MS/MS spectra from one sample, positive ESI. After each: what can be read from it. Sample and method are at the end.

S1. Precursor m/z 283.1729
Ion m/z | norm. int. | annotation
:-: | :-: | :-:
89.059 | 294 | C4H9O2+
133.085 | 376 | C6H13O3+
151.092 | 20 | 
177.112 | 235 | C8H17O4+
195.120 | 58 | 
221.140 | 23 | C10H21O5+
239.147 | 57 | C10H23O6+
283.173 | 999 | C12H27O7+ (precursor)
Interpretation: Ion formula probably C12H27O7+. (p = 0.80). Observed at 10.9 min.

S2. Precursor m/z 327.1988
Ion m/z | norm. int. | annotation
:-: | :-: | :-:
89.061 | 345 | C4H9O2+ (piece *CCOCCO)
133.086 | 546 | C6H13O3+ (piece *CCOCCOCCO)
177.112 | 262 | C8H17O4+ (piece *CCOCCOCCOCCO)
221.139 | 54 | C10H21O5+ (piece *CCOCCOCCOCCOCCO)
239.150 | 60 | C10H23O6+ (piece *OCCOCCOCCOCCOCCO)
265.163 | 20 | 
283.174 | 80 | C12H27O7+
327.201 | 999 | C14H31O8+ (precursor)
Interpretation: heptaethylene glycol, OCCOCCOCCOCCOCCOCCOCCO; C14H30O8, [M+H]+. No standard was run. Likely class: Organooxygen compounds. (p = 0.96). Observed at 11.5 min.
Candidates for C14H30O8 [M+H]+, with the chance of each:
- heptaethylene glycol, OCCOCCOCCOCCOCCOCCOCCO (0.96)
- something else (0.04)

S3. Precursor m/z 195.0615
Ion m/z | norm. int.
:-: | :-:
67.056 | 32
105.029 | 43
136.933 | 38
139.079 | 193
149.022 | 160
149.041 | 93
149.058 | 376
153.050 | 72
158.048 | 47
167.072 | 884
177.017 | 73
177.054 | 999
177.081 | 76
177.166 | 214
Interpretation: Not annotated. Observed at 12.5 min.

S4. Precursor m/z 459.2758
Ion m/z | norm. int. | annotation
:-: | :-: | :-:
87.046 | 35 | C4H7O2+
89.060 | 634 | C4H9O2+
131.071 | 54 | C6H11O3+
133.086 | 999 | C6H13O3+
177.112 | 480 | C8H17O4+
221.140 | 114 | C10H21O5+
265.166 | 53 | C12H25O6+
309.188 | 51 | C14H29O7+
327.193 | 53 | 
353.225 | 51 | 
371.224 | 51 | C16H35O9+
415.251 | 71 | C18H39O10+
415.274 | 31 | 
459.279 | 538 | C20H43O11+ (precursor)
Interpretation: Tentative: decaethylene glycol (C20H42O11, [M+H]+), OCCOCCOCCOCCOCCOCCOCCOCCOCCOCCO, or a close isomer. Compound class: Organic oxygen compounds / Organooxygen compounds. Observed at 12.5 min.

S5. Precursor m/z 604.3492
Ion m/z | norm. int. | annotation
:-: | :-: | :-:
89.060 | 112 | C4H9O2+
133.085 | 243 | C6H13O3+
155.070 | 127 | C8H11O3+
177.111 | 120 | C8H17O4+
199.095 | 53 | C10H15O4+
243.122 | 53 | C12H19O5+
261.134 | 70 | C12H21O6+
287.148 | 75 | C14H23O6+
305.159 | 135 | C14H25O7+
349.184 | 82 | 
499.276 | 61 | C22H43O12+
543.297 | 96 | C24H47O13+
587.324 | 999 | C26H51O14+
604.348 | 132 | C26H54NO14+ (precursor)
Interpretation: Likely formula C26H50O14 ([M+NH4]+, ion C26H54NO14+). (p = 0.96). Observed at 13.0 min.

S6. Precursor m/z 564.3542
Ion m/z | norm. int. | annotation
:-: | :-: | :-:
89.060 | 287 | C4H9O2+
131.075 | 33 | 
133.085 | 592 | C6H13O3+
175.098 | 55 | C8H15O4+
177.110 | 436 | C8H17O4+
221.137 | 134 | C10H21O5+
265.163 | 80 | C12H25O6+
309.179 | 37 | 
353.214 | 46 | 
415.263 | 32 | 
459.271 | 68 | 
503.305 | 141 | C22H47O12+
547.329 | 999 | C24H51O13+
564.348 | 215 | 
Interpretation: [M+NH4]+ of C24H50O13. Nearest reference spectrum dodecaethylene glycol, OCCOCCOCCOCCOCCOCCOCCOCCOCCOCCOCCOCCO; the fit is partial, so an isomer is as likely. Belongs to Organic oxygen compounds / Organooxygen compounds. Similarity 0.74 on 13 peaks. Observed at 13.0 min.

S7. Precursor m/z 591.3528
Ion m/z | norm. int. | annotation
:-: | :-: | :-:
87.041 | 60 | 
89.059 | 584 | C4H9O2+
133.087 | 999 | C6H13O3+
135.093 | 73 | 
177.112 | 569 | C8H17O4+
221.142 | 249 | 
591.352 | 152 | 
Interpretation: [M+H]+ of C26H54O14. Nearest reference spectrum HO-PEG13-OH, OCCOCCOCCOCCOCCOCCOCCOCCOCCOCCOCCOCCOCCO; the fit is partial, so an isomer is as likely. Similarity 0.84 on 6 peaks. Observed at 13.3 min.

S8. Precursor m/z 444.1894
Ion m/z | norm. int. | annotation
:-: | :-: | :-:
112.089 | 12 | 
149.097 | 36 | C10H13O+
165.090 | 14 | 
169.108 | 21 | C7H13N4O+
173.091 | 15 | C7H13N2O3+
186.134 | 22 | C7H16N5O+
197.106 | 26 | 
213.059 | 47 | C10H13O3S+
214.129 | 273 | 
215.108 | 18 | 
272.102 | 14 | 
324.140 | 31 | C15H22N3O3S+
427.162 | 244 | C18H27N4O6S+
444.188 | 999 | C18H30N5O6S+ (precursor)
Interpretation: Likely formula C18H29N5O6S ([M+H]+, ion C18H30N5O6S+). Likely class: Carboxylic acids and derivatives. (p = 0.98). Observed at 13.3 min.

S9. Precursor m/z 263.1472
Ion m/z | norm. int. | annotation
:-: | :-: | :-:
125.097 | 108 | C8H13O+
135.081 | 33 | 
139.038 | 208 | C7H7O3+
171.100 | 404 | C9H15O3+
177.995 | 34 | 
193.999 | 32 | 
205.056 | 51 | 
217.990 | 70 | 
221.987 | 53 | 
227.128 | 799 | C12H19O4+
245.041 | 35 | 
245.080 | 35 | 
245.099 | 42 | 
245.137 | 999 | C12H21O5+
Interpretation: Likely formula C12H22O6 ([M+H]+, ion C12H23O6+). Likely class: Hydroxy acids and derivatives. (p = 0.90). Observed at 13.4 min.

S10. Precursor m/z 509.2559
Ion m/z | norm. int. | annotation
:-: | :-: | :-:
86.097 | 118 | C5H12N+
235.107 | 178 | 
247.165 | 42 | C11H23N2O4+
263.104 | 63 | C13H15N2O4+
376.183 | 999 | 
Interpretation: Likely formula C24H36N4O8 ([M+H]+, ion C24H37N4O8+). Likely class: Polypeptides. (p = 0.92). Observed at 13.5 min.

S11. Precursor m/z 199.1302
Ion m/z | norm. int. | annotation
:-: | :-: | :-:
55.055 | 117 | C4H7+
69.074 | 172 | 
83.086 | 117 | C6H11+
93.071 | 133 | C7H9+
97.103 | 762 | C7H13+
107.088 | 296 | 
111.046 | 125 | C6H7O2+
111.119 | 953 | C8H15+
125.097 | 999 | C8H13O+
135.080 | 423 | C9H11O+
153.090 | 464 | C9H13O2+
157.973 | 124 | 
171.147 | 155 | 
199.131 | 917 | C11H19O3+ (precursor)
Interpretation: Composition C11H19O3+; not identified further. (p = 1.00). Observed at 13.7 min.

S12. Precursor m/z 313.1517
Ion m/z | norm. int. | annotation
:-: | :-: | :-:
91.052 | 56 | C2H7N2O2+
120.080 | 999 | C8H10N+
149.019 | 83 | 
166.082 | 101 | 
166.090 | 73 | 
221.087 | 37 | 
Interpretation: [M+H]+ of C18H20N2O3: Phe-Phe, NC(Cc1ccccc1)C(=O)NC(Cc1ccccc1)C(=O)O, or an isomer much like it. Likely class: Carboxylic acids and derivatives. (p = 0.93). Observed at 13.9 min.
Candidates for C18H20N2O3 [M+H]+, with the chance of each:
- Phe-Phe, NC(Cc1ccccc1)C(=O)NC(Cc1ccccc1)C(=O)O (0.93)
- something else (0.07)

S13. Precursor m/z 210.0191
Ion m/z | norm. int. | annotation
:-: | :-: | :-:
136.022 | 260 | C7H6NS+
152.016 | 86 | C7H6NOS+
164.016 | 999 | C8H6NOS+
192.010 | 300 | C9H6NO2S+
192.103 | 32 | 
210.021 | 630 | C9H8NO3S+ (precursor)
Interpretation: Likely formula C9H7NO3S ([M+H]+, ion C9H8NO3S+). (p = 0.97). Observed at 14.4 min.
Candidates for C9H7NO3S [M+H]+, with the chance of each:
- 2-(2-oxo-1,3-benzothiazol-3-yl)acetic acid, O=C(O)Cn1c(=O)sc2ccccc21 (0.08)
- 2-(2-thiophen-2-yl-1,3-oxazol-4-yl)acetic acid, O=C(O)Cc1coc(-c2cccs2)n1 (0.08)
- something else (0.84)

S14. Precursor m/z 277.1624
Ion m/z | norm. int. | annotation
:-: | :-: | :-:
125.096 | 36 | 
171.103 | 87 | C9H15O3+
173.013 | 53 | 
188.980 | 61 | 
215.129 | 573 | C11H19O4+
217.144 | 107 | C11H21O4+
259.153 | 999 | C13H23O5+
Interpretation: Likely formula C13H24O6 ([M+H]+, ion C13H25O6+). (p = 0.96). Observed at 14.5 min.
Candidates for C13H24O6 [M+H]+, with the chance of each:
- bis(2-hydroxyethyl) nonanedioate, O=C(CCCCCCCC(=O)OCCO)OCCO (0.48)
- 9-[2-(2-hydroxyethoxy)ethoxy]-9-oxononanoic acid, O=C(O)CCCCCCCC(=O)OCCOCCO (0.10)
- something else (0.42)

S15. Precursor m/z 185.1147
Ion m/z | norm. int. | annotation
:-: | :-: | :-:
79.056 | 227 | 
81.070 | 409 | C6H9+
93.071 | 149 | C7H9+
95.086 | 201 | C7H11+
97.102 | 270 | C7H13+
99.972 | 172 | 
111.118 | 145 | C8H15+
114.951 | 148 | 
115.965 | 185 | 
121.103 | 773 | C9H13+
139.111 | 999 | C9H15O+
143.961 | 576 | 
167.141 | 111 | 
185.117 | 794 | C10H17O3+ (precursor)
Interpretation: Composition C10H17O3+; not identified further. Likely class: Lactones. (p = 1.00). Observed at 14.8 min.

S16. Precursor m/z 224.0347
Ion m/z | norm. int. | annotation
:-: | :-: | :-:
137.963 | 79 | 
138.973 | 62 | 
164.017 | 262 | C8H6NOS+
178.052 | 32 | 
182.961 | 305 | 
183.000 | 32 | 
183.050 | 110 | 
206.026 | 999 | C10H8NO2S+
208.033 | 327 | 
Interpretation: Likely formula C10H9NO3S ([M+H]+, ion C10H10NO3S+). (p = 0.99). Observed at 15.2 min.
Candidates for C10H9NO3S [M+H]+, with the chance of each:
- O=C(O)CCn1c(=O)sc2ccccc21 (0.45)
- 2-(3-oxo-4H-1,4-benzothiazin-2-yl)acetic acid, O=C(O)CC1Sc2ccccc2NC1=O (0.17)
- 3-(2-Thioxo-benzooxazol-3-yl)-propionic acid, O=C(O)CCn1c(=S)oc2ccccc21 (0.05)
- 3-(3-oxo-2,1-benzothiazol-1-yl)propanoic acid, O=C(O)CCn1sc(=O)c2ccccc21 (0.03)
- something else (0.30)

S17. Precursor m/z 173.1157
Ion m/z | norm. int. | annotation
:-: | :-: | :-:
84.962 | 56 | 
95.086 | 135 | C7H11+
109.102 | 37 | 
119.085 | 65 | C9H11+
127.022 | 69 | 
128.947 | 128 | 
131.930 | 36 | 
137.096 | 155 | C9H13O+
145.099 | 63 | 
145.128 | 39 | 
154.967 | 48 | 
155.073 | 57 | 
155.105 | 999 | C9H15O2+
173.113 | 60 | 
Interpretation: Likely formula C9H16O3 ([M+H]+, ion C9H17O3+). (p = 0.94). Observed at 15.9 min.
Candidates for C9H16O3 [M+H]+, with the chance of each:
- Hexacyclonate, O=C(O)CC1(CO)CCCCC1 (0.12)
- 6-(2-hydroxybutyl)oxan-2-one, CCC(O)CC1CCCC(=O)O1 (0.09)
- FA 9:1+1O, O=CCCCCCCCC(=O)O (0.08)
- 8-oxo-nonanoic acid, CC(=O)CCCCCCC(=O)O (0.07)
- something else (0.64)

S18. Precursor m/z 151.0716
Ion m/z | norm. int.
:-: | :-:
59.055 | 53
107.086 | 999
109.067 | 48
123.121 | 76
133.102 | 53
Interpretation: No annotation. Observed at 16.3 min.

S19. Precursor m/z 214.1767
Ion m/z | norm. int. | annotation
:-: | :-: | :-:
81.071 | 43 | C6H9+
85.067 | 34 | C5H9O+
95.085 | 95 | C7H11+
119.081 | 36 | 
133.100 | 46 | C10H13+
137.130 | 73 | 
140.999 | 45 | 
155.104 | 33 | 
158.027 | 82 | 
161.131 | 430 | C12H17+
173.009 | 88 | 
179.142 | 368 | C12H19O+
197.152 | 617 | C12H21O2+
214.179 | 999 | C12H24NO2+ (precursor)
Interpretation: Composition C12H24NO2+; not identified further. (p = 0.92). Observed at 16.4 min.

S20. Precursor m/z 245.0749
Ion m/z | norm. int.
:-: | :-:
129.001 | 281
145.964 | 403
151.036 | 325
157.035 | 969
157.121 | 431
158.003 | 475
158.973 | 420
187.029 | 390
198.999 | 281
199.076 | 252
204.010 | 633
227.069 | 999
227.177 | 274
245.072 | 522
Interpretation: Unknown. Observed at 16.7 min.

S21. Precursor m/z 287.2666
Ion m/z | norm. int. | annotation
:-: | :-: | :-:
111.118 | 58 | C8H15+
199.172 | 32 | 
226.217 | 921 | C14H28NO+
269.198 | 32 | 
270.241 | 211 | C16H32NO2+
287.268 | 999 | C16H35N2O2+ (precursor)
Interpretation: Likely formula C16H34N2O2 ([M+H]+, ion C16H35N2O2+). (p = 0.96). Observed at 16.8 min.
Candidates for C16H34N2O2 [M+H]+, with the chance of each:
- N-[2-(2-hydroxyethylamino)ethyl]dodecanamide, CCCCCCCCCCCC(=O)NCCNCCO (0.47)
- N-(2-aminoethyl)-N-(2-hydroxyethyl)dodecanamide, CCCCCCCCCCCC(=O)N(CCN)CCO (0.05)
- something else (0.48)

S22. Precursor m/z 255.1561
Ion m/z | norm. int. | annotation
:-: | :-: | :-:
109.102 | 45 | C8H13+
139.076 | 41 | C8H11O2+
149.131 | 46 | 
167.144 | 52 | C11H19O+
175.150 | 66 | 
195.137 | 999 | C10H20NaO2+
237.130 | 38 | 
237.146 | 68 | C12H22NaO3+
244.266 | 165 | 
255.158 | 640 | C12H24NaO4+ (precursor)
Interpretation: Composition C12H24NaO4+; not identified further. (p = 0.92). Observed at 17.6 min.

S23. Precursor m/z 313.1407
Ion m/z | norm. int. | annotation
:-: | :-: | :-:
91.055 | 629 | C7H7+
149.023 | 999 | C8H5O3+
205.084 | 176 | 
223.061 | 42 | 
277.218 | 45 | 
295.223 | 40 | 
Interpretation: [M+H]+ of C19H20O4: Benzyl butyl phthalate, CCCCOC(=O)c1ccccc1C(=O)OCc1ccccc1, or an isomer much like it. Likely class: Benzene and substituted derivatives. (p = 0.91). Observed at 22.5 min.
Candidates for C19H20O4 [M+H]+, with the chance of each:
- Benzyl butyl phthalate, CCCCOC(=O)c1ccccc1C(=O)OCc1ccccc1 (0.91)
- something else (0.09)

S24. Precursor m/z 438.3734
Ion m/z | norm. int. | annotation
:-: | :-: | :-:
89.059 | 80 | 
133.087 | 166 | 
151.100 | 37 | 
177.110 | 46 | 
195.119 | 30 | 
239.148 | 999 | C10H23O6+
351.128 | 453 | 
369.127 | 51 | 
369.146 | 92 | 
374.164 | 51 | 
392.145 | 39 | 
421.357 | 136 | C23H49O6+
Interpretation: Likely formula C23H48O6 ([M+NH4]+, ion C23H52NO6+). Likely class: Organooxygen compounds. (p = 0.96). Observed at 22.8 min.
Candidates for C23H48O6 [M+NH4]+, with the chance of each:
- 2-[2-[2-[2-(2-tridecoxyethoxy)ethoxy]ethoxy]ethoxy]ethanol, CCCCCCCCCCCCCOCCOCCOCCOCCOCCO (0.11)
- CCCCCCCCCCCC(C)OCCOCCOCCOCCOCCO (in silico) (0.09)
- something else (0.80)

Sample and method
Mass spectrometer: TripleTOF 5600
Method: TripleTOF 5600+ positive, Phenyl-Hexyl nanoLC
Run type: blank
Title: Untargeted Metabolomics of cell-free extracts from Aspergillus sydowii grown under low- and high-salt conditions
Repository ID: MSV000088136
